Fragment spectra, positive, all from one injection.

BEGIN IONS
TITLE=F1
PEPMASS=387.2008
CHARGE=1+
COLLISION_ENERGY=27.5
69.0342 25 C4H5O+
85.0289 60 C4H5O2+
97.0288 24 C5H5O2+
123.0805 43 C8H11O+
151.0752 69 C9H11O2+
163.1117 34 C11H15O+
181.1221 25 C11H17O2+
207.1378 100 C13H19O2+ (loss of C6H12O6)
225.1482 27 C13H21O3+ (loss of C6H10O5)
387.2005 62 precursor
END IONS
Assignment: Composition C19H31O8+; not identified further. Confidence 0.98.

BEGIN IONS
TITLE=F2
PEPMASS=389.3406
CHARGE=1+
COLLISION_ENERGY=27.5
57.0707 7 C4H9+
67.0549 4 C5H7+
71.0862 5 C5H11+
81.0704 4 C6H9+
95.0495 4 C6H7O+
95.0859 4 C7H11+
109.0285 4 C6H5O2+
123.0444 4 C7H7O2+
263.1641 5
389.3427 100 precursor
END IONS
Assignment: Composition C26H45O2+; not identified further. Confidence 0.97.

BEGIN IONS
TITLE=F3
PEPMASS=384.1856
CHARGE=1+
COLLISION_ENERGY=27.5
81.0341 13 C5H5O+
85.0289 71 C4H5O2+
97.0287 22 C5H5O2+
99.0443 40 C5H7O2+
103.0392 92 C4H7O3+
109.0286 17 C6H5O2+
127.0389 100 C6H7O3+
145.0493 60 C6H9O4+
163.0599 61 C6H11O5+
307.1020 13 C12H19O9+ (loss of C3H11NO)
END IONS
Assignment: Ion C15H30NO10+, likely [M+NH4]+ of C15H26O10; structure open. Class: Saccharolipids. Confidence 0.99.
Structure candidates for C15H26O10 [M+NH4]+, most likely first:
CC(C)OC1OC(COC(=O)CC(C)(O)CC(=O)O)C(O)C(O)C1O: 22%
CC(C)OC1OC(CO)C(OC(=O)CC(C)(O)CC(=O)O)C(O)C1O: 13%
something else: 65%

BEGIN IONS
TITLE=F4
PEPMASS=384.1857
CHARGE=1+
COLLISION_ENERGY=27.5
81.0340 10 C5H5O+
85.0289 68 C4H5O2+
97.0287 16 C5H5O2+
99.0443 32 C5H7O2+
103.0392 98 C4H7O3+
109.0286 14 C6H5O2+
127.0389 100 C6H7O3+
145.0493 64 C6H9O4+
163.0599 62 C6H11O5+
307.1015 13 C12H19O9+ (loss of C3H11NO)
END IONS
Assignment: Ion C15H30NO10+, likely [M+NH4]+ of C15H26O10; structure open. Class: Saccharolipids. Confidence 1.00.
Structure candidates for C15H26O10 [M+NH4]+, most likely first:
CC(C)OC1OC(COC(=O)CC(C)(O)CC(=O)O)C(O)C(O)C1O: 22%
CC(C)OC1OC(CO)C(OC(=O)CC(C)(O)CC(=O)O)C(O)C1O: 13%
something else: 65%

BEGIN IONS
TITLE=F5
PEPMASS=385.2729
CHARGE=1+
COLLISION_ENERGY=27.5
57.0706 18 C4H9+
71.0862 20 C5H11+
81.0704 14 C6H9+
95.0858 17 C7H11+
169.1010 42 C13H13+
171.1167 15 C13H15+
213.1271 31 C15H17O+ (loss of C10H20O2)
225.0910 16
367.2626 100 C25H35O2+ (loss of H2O)
385.2728 25 precursor
END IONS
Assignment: Composition C25H37O3+; not identified further. Confidence 0.97.

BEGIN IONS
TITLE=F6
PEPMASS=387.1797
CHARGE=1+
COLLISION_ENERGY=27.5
79.0548 4
103.0546 3
105.0702 100 C8H9+
121.0649 2
END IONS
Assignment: Composition C22H27O6+; not identified further. Confidence 0.99.

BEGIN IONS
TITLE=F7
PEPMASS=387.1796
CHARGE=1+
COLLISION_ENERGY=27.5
97.0652 17
107.0494 30 C7H7O+
139.0387 29
145.1010 21 C11H13+
158.0725 22 C11H10O+•
167.0701 77 C9H11O3+
173.0959 37 C12H13O+
181.0856 100 C10H13O3+
201.0908 62 C13H13O2+ (loss of C9H14O4)
233.1169 47 C14H17O3+ (loss of C8H10O3)
END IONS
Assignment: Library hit: Fragransin B2; C22H28O7; [M+H-H2O]+; COc1cc(C2OC(c3cc(OC)c(O)c(OC)c3)C(C)C2C)cc(OC)c1O. (Lignans, neolignans and related compounds / Furanoid lignans).

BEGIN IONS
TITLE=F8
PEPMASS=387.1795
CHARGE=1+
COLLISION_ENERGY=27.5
79.0547 14 C6H7+
107.0493 31 C7H7O+
121.0648 15 C8H9O+
145.1010 24 C11H13+
158.0724 29 C11H10O+•
167.0701 85 C9H11O3+
173.0959 45 C12H13O+
181.0856 100 C10H13O3+
201.0907 73 C13H13O2+ (loss of C9H14O4)
233.1169 53 C14H17O3+ (loss of C8H10O3)
END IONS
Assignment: Putatively Fragransin B2 (C22H28O7, [M+H-H2O]+): COc1cc(C2OC(c3cc(OC)c(O)c(OC)c3)C(C)C2C)cc(OC)c1O. Class: Furanoid lignans.

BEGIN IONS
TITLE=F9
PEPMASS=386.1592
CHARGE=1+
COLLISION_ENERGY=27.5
70.0658 100 C4H8N+
95.0859 10 C7H11+
123.0440 12 C7H7O2+
147.0438 9 C9H7O2+
149.0594 4 C9H9O2+
165.0546 4 C9H9O3+
177.0543 56 C10H9O3+
207.1376 7 C13H19O2+ (loss of C8H5NO4)
329.1013 11 C18H17O6+ (loss of C3H7N)
386.1590 56 precursor
END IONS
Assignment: Precursor ion composition C21H24NO6+; no structure assigned.

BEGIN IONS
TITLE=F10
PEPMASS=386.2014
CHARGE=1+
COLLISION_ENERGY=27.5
57.0343 17 C3H5O+
69.0342 70 C4H5O+
85.0289 100 C4H5O2+
87.0445 43 C4H7O2+
97.0287 61 C5H5O2+
115.0391 77 C5H7O3+
127.0388 22 C6H7O3+
133.0495 87 C5H9O4+
145.0493 47 C6H9O4+
163.0599 20 C6H11O5+
END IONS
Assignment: Ion C15H32NO10+, likely [M+NH4]+ of C15H28O10; structure open. Confidence 0.97.

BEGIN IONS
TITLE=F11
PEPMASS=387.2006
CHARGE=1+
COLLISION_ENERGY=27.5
69.0705 18 C5H9+
71.0862 14 C5H11+
81.0704 16 C6H9+
95.0861 14 C7H11+
105.0701 68 C8H9+
167.0702 16 C9H11O3+
181.0853 17 C10H13O3+
265.1429 53 C15H21O4+ (loss of C4H10O4)
283.1536 47 C15H23O5+ (loss of C4H8O3)
337.1640 100 C18H25O6+ (loss of CH6O2)
END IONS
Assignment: Composition C19H31O8+; not identified further. Confidence 0.98.

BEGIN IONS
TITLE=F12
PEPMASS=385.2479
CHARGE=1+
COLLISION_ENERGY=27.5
118.0653 39 C8H8N+
130.0651 37 C9H8N+
144.0807 25 C10H10N+
146.0599 83 C9H8NO+
170.0600 15 C11H8NO+
188.0704 72 C11H10NO2+ (loss of C12H23NO)
198.1851 38 C12H24NO+ (loss of C11H9NO2)
210.1852 8 C13H24NO+ (loss of C10H9NO2)
256.1905 24 C14H26NO3+ (loss of C9H7N)
385.2478 100 precursor
END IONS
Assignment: Ion C23H33N2O3+, likely [M+H]+ of C23H32N2O3; structure open. Confidence 0.70.

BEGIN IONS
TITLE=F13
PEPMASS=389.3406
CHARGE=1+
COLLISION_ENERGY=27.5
57.0707 5 C4H9+
67.0550 2 C5H7+
69.0705 2 C5H9+
71.0862 2 C5H11+
81.0704 3 C6H9+
95.0496 3 C6H7O+
95.0858 2 C7H11+
109.0286 3 C6H5O2+
123.0441 2 C7H7O2+
389.3408 100 precursor
END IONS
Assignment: Composition C26H45O2+; not identified further. Confidence 0.97.

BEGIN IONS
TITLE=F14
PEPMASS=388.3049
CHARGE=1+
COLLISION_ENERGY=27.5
57.0706 3
71.0863 4
75.0446 100 C3H7O2+
79.0548 3
81.0702 3
85.1016 2
91.0546 3
95.0860 3
107.0858 4 C8H11+
155.1428 5 C10H19O+
END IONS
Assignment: Composition C21H42NO5+; not identified further. Confidence 0.94.

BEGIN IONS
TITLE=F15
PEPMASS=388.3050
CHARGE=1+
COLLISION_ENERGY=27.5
57.0705 3
67.0548 2
71.0861 5 C5H11+
75.0446 100 C3H7O2+
79.0547 4
81.0703 3
91.0545 5 C7H7+
95.0859 5 C7H11+
107.0856 6 C8H11+
155.1427 4 C10H19O+
END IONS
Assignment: Composition C21H42NO5+; not identified further. Confidence 0.94.

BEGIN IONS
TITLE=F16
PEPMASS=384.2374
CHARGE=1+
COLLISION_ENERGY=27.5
57.0706 11 C4H9+
67.0549 7 C5H7+
71.0862 5 C5H11+
84.0449 31 C4H6NO+
110.0602 6 C6H8NO+
138.0547 13 C7H8NO2+
184.0602 10 C8H10NO4+
202.0706 9 C8H12NO5+ (loss of C12H22O)
366.2267 7 C20H32NO5+ (loss of H2O)
384.2372 100 precursor
END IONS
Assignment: Composition C20H34NO6+; not identified further. Confidence 0.97.

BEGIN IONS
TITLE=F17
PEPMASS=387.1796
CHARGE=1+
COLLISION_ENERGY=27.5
97.0652 10 C6H9O+
105.0702 14 C8H9+
107.0494 48 C7H7O+
135.0803 14 C9H11O+
139.0388 19 C7H7O3+
161.0596 13 C10H9O2+
163.0751 18 C10H11O2+
167.0701 26 C9H11O3+
193.0857 17 C11H13O3+ (loss of C11H14O3)
195.1014 100 C11H15O3+ (loss of C11H12O3)
END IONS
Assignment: Composition C22H27O6+; not identified further. Confidence 1.00.

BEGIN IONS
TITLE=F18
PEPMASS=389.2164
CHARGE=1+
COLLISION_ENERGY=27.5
67.0549 87 C5H7+
79.0548 49 C6H7+
81.0705 93 C6H9+
91.0546 61 C7H7+
93.0703 62 C7H9+
95.0860 100 C7H11+
109.1014 60 C8H13+
121.1012 60 C9H13+
133.1011 52 C10H13+
203.1793 78 C15H23+ (loss of C4H10O8)
END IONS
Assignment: Ion C19H33O8+, likely [M+H]+ of C19H32O8; structure open. Confidence 0.95.

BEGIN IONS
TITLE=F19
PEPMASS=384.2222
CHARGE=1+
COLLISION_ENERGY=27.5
67.0550 28 C5H7+
70.0658 24
81.0704 63 C6H9+
85.0290 13 C4H5O2+
123.1169 72 C9H15+
141.1272 100 C9H17O+
147.0437 10 C9H7O2+
187.1327 58 C10H19O3+ (loss of C6H15NO6)
205.1433 10 C10H21O4+ (loss of C6H13NO5)
300.0575 10
END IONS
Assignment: Composition C16H34NO9+; not identified further. Confidence 0.99.

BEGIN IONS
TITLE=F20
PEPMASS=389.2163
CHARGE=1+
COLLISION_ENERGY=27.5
85.0290 27 C4H5O2+
95.0495 24 C6H7O+
97.0651 30 C6H9O+
109.0650 54 C7H9O+
133.1011 60 C10H13+
147.1166 36 C11H15+
173.1322 28 C13H17+
191.1429 41 C13H19O+ (loss of C6H14O7)
209.1534 100 C13H21O2+ (loss of C6H12O6)
227.1640 66 C13H23O3+ (loss of C6H10O5)
END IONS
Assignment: Ion C19H33O8+, likely [M+H]+ of C19H32O8; structure open. Confidence 0.96.

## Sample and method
Source given for the study: Houttuynia cordata
Mass spectrometer: Q Exactive
Study: Reference metabolome of Houttuynia cordata, several tissues, redundant spectra removed
